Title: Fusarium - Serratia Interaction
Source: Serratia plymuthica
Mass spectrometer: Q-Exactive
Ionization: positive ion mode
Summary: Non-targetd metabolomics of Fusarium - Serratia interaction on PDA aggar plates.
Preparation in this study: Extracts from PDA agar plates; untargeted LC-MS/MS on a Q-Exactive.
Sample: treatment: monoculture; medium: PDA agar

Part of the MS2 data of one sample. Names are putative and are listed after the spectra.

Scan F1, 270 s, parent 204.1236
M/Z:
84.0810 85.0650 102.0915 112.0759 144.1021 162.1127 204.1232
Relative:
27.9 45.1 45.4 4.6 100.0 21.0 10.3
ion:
[C5H10N+ (C4H8O4 lost)] [C5H9O+ (C4H9NO3 lost)] [C5H12NO+ (C4H6O3 lost)] [C6H10NO+ (C3H8O3 lost)] [C7H14NO2+ (C2H4O2 lost)] [C7H16NO3+ (C2H2O lost)] [precursor]
Scan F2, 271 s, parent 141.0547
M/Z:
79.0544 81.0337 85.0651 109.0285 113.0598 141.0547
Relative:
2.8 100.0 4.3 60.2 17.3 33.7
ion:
- [C5H5O+ (C2H4O2 lost)] [C5H9O+ (C2O2 lost)] [C6H5O2+ (CH4O lost)] [C6H9O2+ (CO lost)] [precursor]
Scan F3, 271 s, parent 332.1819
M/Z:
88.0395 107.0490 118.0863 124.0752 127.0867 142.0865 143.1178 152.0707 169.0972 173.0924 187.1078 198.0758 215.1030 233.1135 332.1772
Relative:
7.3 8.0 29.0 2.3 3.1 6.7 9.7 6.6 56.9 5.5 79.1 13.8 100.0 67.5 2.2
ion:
[C3H6NO2+] [C7H7O+] [C5H12NO2+] - - [C7H12NO2+ (C7H14N2O4 lost)] [C7H15N2O+ (C7H11NO5 lost)] [C8H10NO2+ (C6H16N2O4 lost)] [C8H13N2O2+ (C6H13NO4 lost)] [C7H13N2O3+ (C7H13NO3 lost)] [C8H15N2O3+ (C6H11NO3 lost)] [C9H12NO4+ (C5H14N2O2 lost)] [C9H15N2O4+ (C5H11NO2 lost)] [C9H17N2O5+ (C5H9NO lost)] -
Scan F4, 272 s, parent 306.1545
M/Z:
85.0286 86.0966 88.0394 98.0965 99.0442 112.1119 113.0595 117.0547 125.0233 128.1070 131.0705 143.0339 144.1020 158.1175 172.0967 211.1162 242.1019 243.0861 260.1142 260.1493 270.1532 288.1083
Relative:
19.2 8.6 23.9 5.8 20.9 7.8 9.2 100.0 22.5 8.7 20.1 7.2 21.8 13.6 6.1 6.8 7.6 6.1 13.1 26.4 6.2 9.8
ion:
[C4H5O2+] [C5H12N+] [C3H6NO2+] [C6H12N+] [C5H7O2+] [C7H14N+ (C6H10O7 lost)] [C6H9O2+ (C7H15NO5 lost)] [C5H9O3+ (C8H15NO4 lost)] [C6H5O3+ (C7H19NO4 lost)] [C7H14NO+ (C6H10O6 lost)] [C6H11O3+ (C7H13NO4 lost)] [C6H7O4+ (C7H17NO3 lost)] [C7H14NO2+ (C6H10O5 lost)] [C8H16NO2+ (C5H8O5 lost)] [C8H14NO3+ (C5H10O4 lost)] - [C11H16NO5+ (C2H8O2 lost)] [C11H15O6+ (C2H9NO lost)] [C11H18NO6+ (C2H6O lost)] [C12H22NO5+ (CH2O2 lost)] - -
Scan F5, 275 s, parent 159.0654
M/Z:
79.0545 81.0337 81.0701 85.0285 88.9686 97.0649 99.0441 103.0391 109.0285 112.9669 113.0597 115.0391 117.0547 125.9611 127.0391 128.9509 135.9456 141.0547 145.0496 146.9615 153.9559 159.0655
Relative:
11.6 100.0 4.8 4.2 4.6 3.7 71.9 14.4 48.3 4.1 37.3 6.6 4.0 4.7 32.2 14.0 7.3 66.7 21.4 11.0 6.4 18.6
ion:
[C6H7+ (CH4O4 lost)] [C5H5O+ (C2H6O3 lost)] [C6H9+ (CH2O4 lost)] [C4H5O2+ (C3H6O2 lost)] - - [C5H7O2+ (C2H4O2 lost)] [C4H7O3+ (C3H4O lost)] [C6H5O2+ (CH6O2 lost)] - [C6H9O2+ (CH2O2 lost)] [C5H7O3+ (C2H4O lost)] - - [C6H7O3+ (CH4O lost)] - - [C7H9O3+ (H2O lost)] [C6H9O4+ (CH2 lost)] - - [precursor]
Scan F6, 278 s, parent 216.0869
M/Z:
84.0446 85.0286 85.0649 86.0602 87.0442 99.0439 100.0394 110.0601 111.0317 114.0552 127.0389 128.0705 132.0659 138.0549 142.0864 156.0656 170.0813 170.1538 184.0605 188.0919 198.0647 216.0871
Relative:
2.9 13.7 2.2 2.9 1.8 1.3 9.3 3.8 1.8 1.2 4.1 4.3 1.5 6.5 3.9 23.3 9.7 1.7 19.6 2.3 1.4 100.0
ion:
[C4H6NO+ (C5H8O4 lost)] [C4H5O2+ (C5H9NO3 lost)] [C5H9O+ (C4H5NO4 lost)] [C4H8NO+ (C5H6O4 lost)] [C4H7O2+ (C5H7NO3 lost)] [C5H7O2+ (C4H7NO3 lost)] [C4H6NO2+ (C5H8O3 lost)] [C6H8NO+ (C3H6O4 lost)] - [C5H8NO2+ (C4H6O3 lost)] [C6H7O3+ (C3H7NO2 lost)] [C6H10NO2+ (C3H4O3 lost)] [C5H10NO3+ (C4H4O2 lost)] [C7H8NO2+ (C2H6O3 lost)] [C7H12NO2+ (C2H2O3 lost)] [C7H10NO3+ (C2H4O2 lost)] [C8H12NO3+ (CH2O2 lost)] - [C8H10NO4+ (CH4O lost)] [C8H14NO4+ (CO lost)] - [precursor]
Scan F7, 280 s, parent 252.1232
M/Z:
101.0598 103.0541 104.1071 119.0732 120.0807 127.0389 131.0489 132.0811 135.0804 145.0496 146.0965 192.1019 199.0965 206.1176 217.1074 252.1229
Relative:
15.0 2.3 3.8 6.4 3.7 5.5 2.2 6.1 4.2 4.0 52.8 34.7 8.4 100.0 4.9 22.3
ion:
[C5H9O2+ (C8H9NO2 lost)] - - - - [C6H7O3+ (C7H11NO lost)] - [C9H10N+ (C4H8O4 lost)] [C9H11O+ (C4H7NO3 lost)] [C6H9O4+ (C7H9N lost)] [C10H12N+ (C3H6O4 lost)] [C11H14NO2+ (C2H4O2 lost)] [C10H15O4+ (C3H3N lost)] [C12H16NO2+ (CH2O2 lost)] - [precursor]
Scan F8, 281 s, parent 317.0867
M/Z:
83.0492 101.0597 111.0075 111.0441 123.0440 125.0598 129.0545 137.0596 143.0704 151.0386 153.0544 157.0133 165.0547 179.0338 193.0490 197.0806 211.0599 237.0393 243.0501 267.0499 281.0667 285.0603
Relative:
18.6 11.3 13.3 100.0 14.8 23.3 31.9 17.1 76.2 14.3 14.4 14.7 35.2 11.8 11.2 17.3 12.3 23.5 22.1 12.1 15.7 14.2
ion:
[C5H7O+] [C5H9O2+] [C5H3O3+] [C6H7O2+] [C7H7O2+ (C6H10O7 lost)] [C7H9O2+ (C6H8O7 lost)] [C6H9O3+ (C7H8O6 lost)] [C8H9O2+ (C5H8O7 lost)] [C7H11O3+ (C6H6O6 lost)] [C8H7O3+ (C5H10O6 lost)] [C8H9O3+ (C5H8O6 lost)] [C6H5O5+ (C7H12O4 lost)] [C9H9O3+ (C4H8O6 lost)] [C9H7O4+ (C4H10O5 lost)] [C10H9O4+ (C3H8O5 lost)] [C10H13O4+ (C3H4O5 lost)] [C10H11O5+ (C3H6O4 lost)] [C11H9O6+ (C2H8O3 lost)] [C10H11O7+ (C3H6O2 lost)] [C12H11O7+ (CH6O2 lost)] [C13H13O7+ (2 H2O lost)] [C12H13O8+ (CH4O lost)]
Scan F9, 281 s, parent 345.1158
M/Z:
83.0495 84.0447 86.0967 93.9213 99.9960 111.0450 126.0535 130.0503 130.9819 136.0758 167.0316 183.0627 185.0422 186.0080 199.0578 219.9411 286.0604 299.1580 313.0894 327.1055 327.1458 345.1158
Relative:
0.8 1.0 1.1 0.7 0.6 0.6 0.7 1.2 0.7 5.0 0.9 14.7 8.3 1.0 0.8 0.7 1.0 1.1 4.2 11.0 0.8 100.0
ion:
[C5H7O+] - - - - [C6H7O2+] - - - - [C6H8NaO4+ (C7H14O5 lost)] [C7H12NaO4+ (C6H10O5 lost)] [C6H10NaO5+ (C7H12O4 lost)] - [C7H12NaO5+ (C6H10O4 lost)] - - - [C12H18NaO8+ (CH4O lost)] [C13H20NaO8+ (H2O lost)] - [precursor]
Scan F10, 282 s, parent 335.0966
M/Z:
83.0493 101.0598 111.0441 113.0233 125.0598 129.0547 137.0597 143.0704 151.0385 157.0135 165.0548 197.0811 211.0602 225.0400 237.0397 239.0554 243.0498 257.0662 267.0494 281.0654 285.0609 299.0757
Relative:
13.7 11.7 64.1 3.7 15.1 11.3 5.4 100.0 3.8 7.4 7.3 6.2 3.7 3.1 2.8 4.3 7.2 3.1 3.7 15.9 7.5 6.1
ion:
[C5H7O+] [C5H9O2+] [C6H7O2+] - [C7H9O2+] [C6H9O3+] [C8H9O2+ (C5H10O8 lost)] [C7H11O3+ (C6H8O7 lost)] - [C6H5O5+ (C7H14O5 lost)] [C9H9O3+ (C4H10O7 lost)] [C10H13O4+ (C3H6O6 lost)] - - - [C11H11O6+ (C2H8O4 lost)] [C10H11O7+ (C3H8O3 lost)] - - [C13H13O7+ (3 H2O lost)] [C12H13O8+ (CH6O2 lost)] [C13H15O8+ (2 H2O lost)]
Scan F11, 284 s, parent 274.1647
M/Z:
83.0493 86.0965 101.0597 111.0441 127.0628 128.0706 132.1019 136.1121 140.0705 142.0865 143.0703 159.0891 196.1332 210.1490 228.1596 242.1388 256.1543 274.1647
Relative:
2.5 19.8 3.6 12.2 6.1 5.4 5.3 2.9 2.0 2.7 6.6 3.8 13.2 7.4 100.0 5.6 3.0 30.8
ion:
- [C5H12N+ (C8H12O5 lost)] - [C6H7O2+ (C7H17NO3 lost)] - [C6H10NO2+ (C7H14O3 lost)] [C6H14NO2+ (C7H10O3 lost)] - - - [C7H11O3+ (C6H13NO2 lost)] - [C11H18NO2+ (C2H6O3 lost)] [C12H20NO2+ (CH2O2 + H2O lost)] [C12H22NO3+ (CH2O2 lost)] [C12H20NO4+ (CH4O lost)] - [precursor]
Scan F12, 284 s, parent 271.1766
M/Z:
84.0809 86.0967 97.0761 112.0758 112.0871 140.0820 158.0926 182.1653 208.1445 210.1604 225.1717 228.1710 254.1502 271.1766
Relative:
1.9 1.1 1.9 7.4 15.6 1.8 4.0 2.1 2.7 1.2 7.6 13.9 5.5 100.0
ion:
[C5H10N+ (C7H13N3O3 lost)] [C5H12N+ (C7H11N3O3 lost)] [C5H9N2+ (C7H14N2O3 lost)] [C6H10NO+ (C6H13N3O2 lost)] [C5H10N3+ (C7H13NO3 lost)] [C6H10N3O+ (C6H13NO2 lost)] [C6H12N3O2+ (C6H11NO lost)] [C10H20N3+ (C2H3NO3 lost)] [C11H18N3O+ (CH5NO2 lost)] [C11H20N3O+ (CH3NO2 lost)] [C11H21N4O+ (CH2O2 lost)] [C11H22N3O2+ (HNCO lost)] [C12H20N3O3+ (NH3 lost)] [precursor]
Scan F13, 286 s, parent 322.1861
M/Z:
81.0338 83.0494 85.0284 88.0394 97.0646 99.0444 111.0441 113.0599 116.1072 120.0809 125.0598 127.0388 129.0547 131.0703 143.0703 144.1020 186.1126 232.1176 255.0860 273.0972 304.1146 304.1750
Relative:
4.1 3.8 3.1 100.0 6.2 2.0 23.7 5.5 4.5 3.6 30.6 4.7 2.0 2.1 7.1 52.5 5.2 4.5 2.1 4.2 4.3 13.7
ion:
[C5H5O+] - - [C3H6NO2+] [C6H9O+] - [C6H7O2+] [C6H9O2+] [C6H14NO+] - [C7H9O2+ (C7H19NO5 lost)] [C6H7O3+ (C8H21NO4 lost)] - - [C7H11O3+ (C7H17NO4 lost)] [C7H14NO2+ (C7H14O5 lost)] [C9H16NO3+ (C5H12O4 lost)] [C10H18NO5+ (C4H10O2 lost)] - - - [C14H26NO6+ (H2O lost)]
Scan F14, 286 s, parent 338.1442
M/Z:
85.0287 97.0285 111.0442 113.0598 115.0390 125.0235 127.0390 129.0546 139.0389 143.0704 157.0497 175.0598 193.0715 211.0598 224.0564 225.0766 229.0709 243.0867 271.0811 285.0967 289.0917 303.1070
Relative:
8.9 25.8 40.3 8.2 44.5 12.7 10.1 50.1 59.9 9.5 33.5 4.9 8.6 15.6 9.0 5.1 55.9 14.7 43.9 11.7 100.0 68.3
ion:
[C4H5O2+] [C5H5O2+] [C6H7O2+] [C6H9O2+] [C5H7O3+] [C6H5O3+] [C6H7O3+] [C6H9O3+] [C7H7O3+ (C6H17NO6 lost)] [C7H11O3+ (C6H13NO6 lost)] [C7H9O4+ (C6H15NO5 lost)] [C7H11O5+ (C6H13NO4 lost)] [C7H13O6+ (C6H11NO3 lost)] [C10H11O5+ (C3H13NO4 lost)] [C10H10NO5+ (C3H14O4 lost)] [C11H13O5+ (C2H11NO4 lost)] [C10H13O6+ (C3H11NO3 lost)] [C11H15O6+ (C2H9NO3 lost)] [C12H15O7+ (CH9NO2 lost)] [C13H17O7+ (2 H2O + NH3 lost)] [C12H17O8+ (CH7NO lost)] [C13H19O8+ (H2O + NH3 lost)]
Scan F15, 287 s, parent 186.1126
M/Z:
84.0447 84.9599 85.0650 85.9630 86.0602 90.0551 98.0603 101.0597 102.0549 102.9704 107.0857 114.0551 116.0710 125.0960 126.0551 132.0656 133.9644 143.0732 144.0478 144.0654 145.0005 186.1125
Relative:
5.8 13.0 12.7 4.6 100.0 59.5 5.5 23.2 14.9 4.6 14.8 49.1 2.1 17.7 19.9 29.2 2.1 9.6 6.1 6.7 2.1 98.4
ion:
[C4H6NO+ (C5H10O2 lost)] - [C5H9O+ (C4H7NO2 lost)] - [C4H8NO+ (C5H8O2 lost)] [C3H8NO2+ (C6H8O lost)] [C5H8NO+ (C4H8O2 lost)] [C5H9O2+ (C4H7NO lost)] [C4H8NO2+ (C5H8O lost)] - [C8H11+ (CH5NO3 lost)] [C5H8NO2+ (C4H8O lost)] - [C8H13O+ (CH3NO2 lost)] [C6H8NO2+ (C3H8O lost)] [C5H10NO3+ (C4H6 lost)] - - - [C6H10NO3+ (C3H6 lost)] - [precursor]
Scan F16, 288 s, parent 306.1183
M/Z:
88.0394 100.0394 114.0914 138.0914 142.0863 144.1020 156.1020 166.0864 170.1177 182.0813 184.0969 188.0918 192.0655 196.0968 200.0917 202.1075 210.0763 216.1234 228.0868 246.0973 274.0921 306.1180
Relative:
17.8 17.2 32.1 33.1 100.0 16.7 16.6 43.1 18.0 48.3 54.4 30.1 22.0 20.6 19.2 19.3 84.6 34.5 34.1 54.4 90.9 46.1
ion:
[C3H6NO2+] [C4H6NO2+] [C6H12NO+ (C6H8O7 lost)] [C8H12NO+ (C4H8O7 lost)] [C7H12NO2+ (C5H8O6 lost)] [C7H14NO2+ (C5H6O6 lost)] [C8H14NO2+ (C4H6O6 lost)] [C9H12NO2+ (C3H8O6 lost)] [C9H16NO2+ (C3H4O6 lost)] [C9H12NO3+ (C3H8O5 lost)] [C9H14NO3+ (C3H6O5 lost)] [C8H14NO4+ (C4H6O4 lost)] [C10H10NO3+ (C2H10O5 lost)] [C10H14NO3+ (C2H6O5 lost)] [C9H14NO4+ (C3H6O4 lost)] [C9H16NO4+ (C3H4O4 lost)] [C10H12NO4+ (C2H8O4 lost)] [C10H18NO4+ (C2H2O4 lost)] [C10H14NO5+ (C2H6O3 lost)] [C10H16NO6+ (C2H4O2 lost)] [C11H16NO7+ (CH4O lost)] [precursor]
Scan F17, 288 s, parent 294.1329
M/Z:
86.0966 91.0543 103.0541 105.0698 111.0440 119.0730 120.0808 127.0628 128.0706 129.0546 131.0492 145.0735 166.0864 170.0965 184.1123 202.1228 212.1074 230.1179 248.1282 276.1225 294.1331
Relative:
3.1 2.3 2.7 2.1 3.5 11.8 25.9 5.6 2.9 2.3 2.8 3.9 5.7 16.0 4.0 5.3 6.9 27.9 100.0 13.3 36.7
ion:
- - - - - [C8H9N+•] [C8H10N+ (C7H10O5 lost)] - - - - - [C9H12NO2+ (C6H8O3 lost)] [C12H12N+ (C3H8O5 lost)] [C13H14N+ (C2H6O5 lost)] [C13H16NO+ (C2H4O4 lost)] [C14H14NO+ (CH6O4 lost)] [C14H16NO2+ (CH2O2 + H2O lost)] [C14H18NO3+ (CH2O2 lost)] [C15H18NO4+ (H2O lost)] [precursor]
Scan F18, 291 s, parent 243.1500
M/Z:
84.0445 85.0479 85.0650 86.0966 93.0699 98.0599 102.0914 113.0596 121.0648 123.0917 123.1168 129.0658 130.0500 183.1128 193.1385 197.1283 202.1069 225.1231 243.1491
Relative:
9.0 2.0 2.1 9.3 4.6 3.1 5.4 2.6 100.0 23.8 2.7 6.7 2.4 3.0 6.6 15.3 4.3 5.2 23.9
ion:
[C4H6NO+ (C11H13N lost)] - - [C5H12N+ (C10H7NO lost)] [C7H9+ (C8H10N2O lost)] - [C5H12NO+ (C10H7N lost)] - [C8H9O+ (C7H10N2 lost)] [C7H11N2+ (C8H8O lost)] - - - - - - - - [precursor]
Scan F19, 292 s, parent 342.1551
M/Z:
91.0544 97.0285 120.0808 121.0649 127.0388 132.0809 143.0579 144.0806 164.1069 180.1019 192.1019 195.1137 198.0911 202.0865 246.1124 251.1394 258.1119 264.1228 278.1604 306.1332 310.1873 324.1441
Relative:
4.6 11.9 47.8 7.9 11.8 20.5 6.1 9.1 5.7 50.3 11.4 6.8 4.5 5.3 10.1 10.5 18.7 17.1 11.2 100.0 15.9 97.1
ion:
[C7H7+] [C5H5O2+] [C8H10N+] [C8H9O+] [C6H7O3+] [C9H10N+] - [C10H10N+ (C6H14O7 lost)] - [C10H14NO2+ (C6H10O5 lost)] [C11H14NO2+ (C5H10O5 lost)] - [C13H12NO+ (C3H12O6 lost)] - [C14H16NO3+ (C2H8O4 lost)] - [C15H16NO3+ (CH8O4 lost)] [C14H18NO4+ (C2H6O3 lost)] - [C16H20NO5+ (2 H2O lost)] - [C16H22NO6+ (H2O lost)]
Scan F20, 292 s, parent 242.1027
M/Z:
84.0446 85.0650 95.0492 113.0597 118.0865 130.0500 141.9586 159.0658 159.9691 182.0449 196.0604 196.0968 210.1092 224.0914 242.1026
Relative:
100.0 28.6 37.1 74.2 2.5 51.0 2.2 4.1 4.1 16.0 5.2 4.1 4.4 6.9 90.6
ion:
[C4H6NO+ (C7H10O4 lost)] [C5H9O+ (C6H7NO4 lost)] [C6H7O+ (C5H9NO4 lost)] [C6H9O2+ (C5H7NO3 lost)] - [C5H8NO3+ (C6H8O2 lost)] - [C7H11O4+ (C4H5NO lost)] - [C8H8NO4+ (C3H8O lost)] [C9H10NO4+ (C2H6O lost)] [C10H14NO3+ (CH2O2 lost)] - [C11H14NO4+ (H2O lost)] [precursor]
Scan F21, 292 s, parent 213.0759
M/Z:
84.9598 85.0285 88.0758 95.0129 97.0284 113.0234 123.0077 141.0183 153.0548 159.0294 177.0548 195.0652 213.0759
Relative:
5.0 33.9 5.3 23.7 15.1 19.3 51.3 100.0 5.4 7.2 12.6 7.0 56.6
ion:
- [C4H5O2+ (C6H8O3 lost)] - [C5H3O2+ (C5H10O3 lost)] [C5H5O2+ (C5H8O3 lost)] [C5H5O3+ (C5H8O2 lost)] - [C6H5O4+ (C4H8O lost)] [C8H9O3+ (C2H4O2 lost)] [C6H7O5+ (C4H6 lost)] [C10H9O3+ (2 H2O lost)] [C10H11O4+ (H2O lost)] [precursor]
Scan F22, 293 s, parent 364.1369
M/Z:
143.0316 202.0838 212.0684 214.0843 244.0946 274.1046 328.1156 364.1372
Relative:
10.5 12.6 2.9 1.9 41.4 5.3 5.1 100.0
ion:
[C4H8NaO4+] [C10H13NNaO2+ (C6H10O5 lost)] [C11H11NNaO2+ (C5H12O5 lost)] [C11H13NNaO2+ (C5H10O5 lost)] [C12H15NNaO3+ (C4H8O4 lost)] [C13H17NNaO4+ (C3H6O3 lost)] - [precursor]
Scan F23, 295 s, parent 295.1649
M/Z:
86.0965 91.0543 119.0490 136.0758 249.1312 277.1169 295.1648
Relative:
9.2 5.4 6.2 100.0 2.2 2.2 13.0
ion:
[C5H12N+] [C7H7+] [C8H7O+ (C7H16N2O3 lost)] [C8H10NO+ (C7H13NO3 lost)] - - [precursor]
Scan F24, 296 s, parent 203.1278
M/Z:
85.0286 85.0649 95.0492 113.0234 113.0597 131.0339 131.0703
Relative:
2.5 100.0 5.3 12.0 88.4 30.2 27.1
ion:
- [C5H9O+ (C5H10O3 lost)] [C6H7O+ (C4H12O3 lost)] - [C6H9O2+ (C4H10O2 lost)] [C5H7O4+ (C5H12 lost)] [C6H11O3+ (C4H8O lost)]
Scan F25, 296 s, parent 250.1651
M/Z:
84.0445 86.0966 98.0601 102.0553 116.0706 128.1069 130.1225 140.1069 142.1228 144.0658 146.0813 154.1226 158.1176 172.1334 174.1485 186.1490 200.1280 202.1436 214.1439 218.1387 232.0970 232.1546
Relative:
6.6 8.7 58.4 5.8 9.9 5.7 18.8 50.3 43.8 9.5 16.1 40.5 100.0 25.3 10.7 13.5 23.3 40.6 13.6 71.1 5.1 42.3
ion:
[C4H6NO+ (C7H18O4 lost)] [C5H12N+ (C6H12O5 lost)] [C5H8NO+ (C6H16O4 lost)] [C4H8NO2+ (C7H16O3 lost)] [C5H10NO2+ (C6H14O3 lost)] [C7H14NO+ (C4H10O4 lost)] [C7H16NO+ (C4H8O4 lost)] [C8H14NO+ (C3H10O4 lost)] [C8H16NO+ (C3H8O4 lost)] - [C6H12NO3+ (C5H12O2 lost)] [C9H16NO+ (C2H8O4 lost)] [C8H16NO2+ (C3H8O3 lost)] [C9H18NO2+ (C2H6O3 lost)] [C9H20NO2+ (C2H4O3 lost)] [C10H20NO2+ (CH2O2 + H2O lost)] [C10H18NO3+ (CH6O2 lost)] [C10H20NO3+ (CH4O2 lost)] [C11H20NO3+ (2 H2O lost)] [C10H20NO4+ (CH4O lost)] - [C11H22NO4+ (H2O lost)]

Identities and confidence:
F1 (204.1236): The ion is C9H18NO4+.
F2 (141.0547): The ion is C7H9O3+.
F3 (332.1819): Ion C14H26N3O6+, likely [M+H]+ of C14H25N3O6; structure open.
F4 (306.1545): The ion is C13H24NO7+.
F5 (159.0654): The ion is C7H11O4+.
F6 (216.0869): The ion is C9H14NO5+.
F7 (252.1232): Ion C13H18NO4+, likely [M+H]+ of C13H17NO4; structure open.
Structure candidates for C13H17NO4 [M+H]+, most likely first: COC(=O)C(C)NC(Cc1ccccc1)C(=O)O (in silico): 0.10 | 1-methyl hydrogen 3-phenyl-2(s),2'(s)-iminodipropionate, COC(=O)C(Cc1ccccc1)NC(C)C(=O)O: 0.08 | CC(CC(=O)O)NC(Cc1ccccc1)C(=O)O (in silico): 0.04 | something else: 0.78
F8 (317.0867): The ion is C13H17O9+.
F9 (345.1158): Ion C13H22NaO9+, likely [M+Na]+ of C13H22O9; structure open.
F10 (335.0966): Best ion formula, uncertain: C13H19O10+.
F11 (274.1647): Ion C13H24NO5+, likely [M+H]+ of C13H23NO5; structure open. Likely class: Carboxylic acids and derivatives.
F12 (271.1766): Ion C12H23N4O3+, likely [M+H]+ of C12H22N4O3; structure open. Likely class: Carboxylic acids and derivatives.
F13 (322.1861): Formula only (level 4): ion C14H28NO7+; adduct uncertain.
F14 (338.1442): Ion C13H24NO9+, likely [M+NH4]+ of C13H20O9; structure open.
F15 (186.1126): The ion is C9H16NO3+.
F16 (306.1183): The ion is C12H20NO8+.
F17 (294.1329): Ion C15H20NO5+, likely [M+H]+ of C15H19NO5; structure open.
F18 (243.1500): The ion is C15H19N2O+.
F19 (342.1551): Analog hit: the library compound | O=CC(NC(Cc1ccccc1)C(=O)O)C(O)C(O)C(O)CO | [M+H]+ | delta +14.0157 | +CH2. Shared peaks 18, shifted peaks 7. So [M+H]+ of C16H23NO7. The formula is firmer than the structure.
F20 (242.1027): Ion C11H16NO5+, likely [M+H]+ of C11H15NO5; structure open.
Structure candidates for C11H15NO5 [M+H]+, most likely first: CC(=O)CCCC(=O)N1C(=O)CCC1C(=O)O (in silico): 0.08 | 2-(hex-5-ynoylamino)pentanedioic acid, C#CCCCC(=O)NC(CCC(=O)O)C(=O)O: 0.08 | something else: 0.84
F21 (213.0759): The ion is C10H13O5+.
F22 (364.1369): Ion C16H23NNaO7+, likely [M+Na]+ of C16H23NO7; structure open.
Structure candidates for C16H23NO7 [M+Na]+, most likely first: COc1cc(C=CCNC(C=O)C(O)C(O)C(O)CO)ccc1O: 0.30 | COC(=O)C(Cc1ccccc1)NC(C=O)C(O)C(O)C(O)CO (in silico): 0.09 | something else: 0.61
F23 (295.1649): H-Tyr-Leu-OH, CC(C)CC(NC(=O)C(N)Cc1ccc(O)cc1)C(=O)O or a close isomer (C15H22N2O4, [M+H]+).
Structure candidates for C15H22N2O4 [M+H]+, most likely first: H-Tyr-Leu-OH, CC(C)CC(NC(=O)C(N)Cc1ccc(O)cc1)C(=O)O: 0.40 | H-Tyr-Ile-OH, CCC(C)C(NC(=O)C(N)Cc1ccc(O)cc1)C(=O)O: 0.09 | something else: 0.51
F24 (203.1278): The ion is C10H19O4+.
F25 (250.1651): Ion C11H24NO5+, likely [M+H]+ of C11H23NO5; structure open.
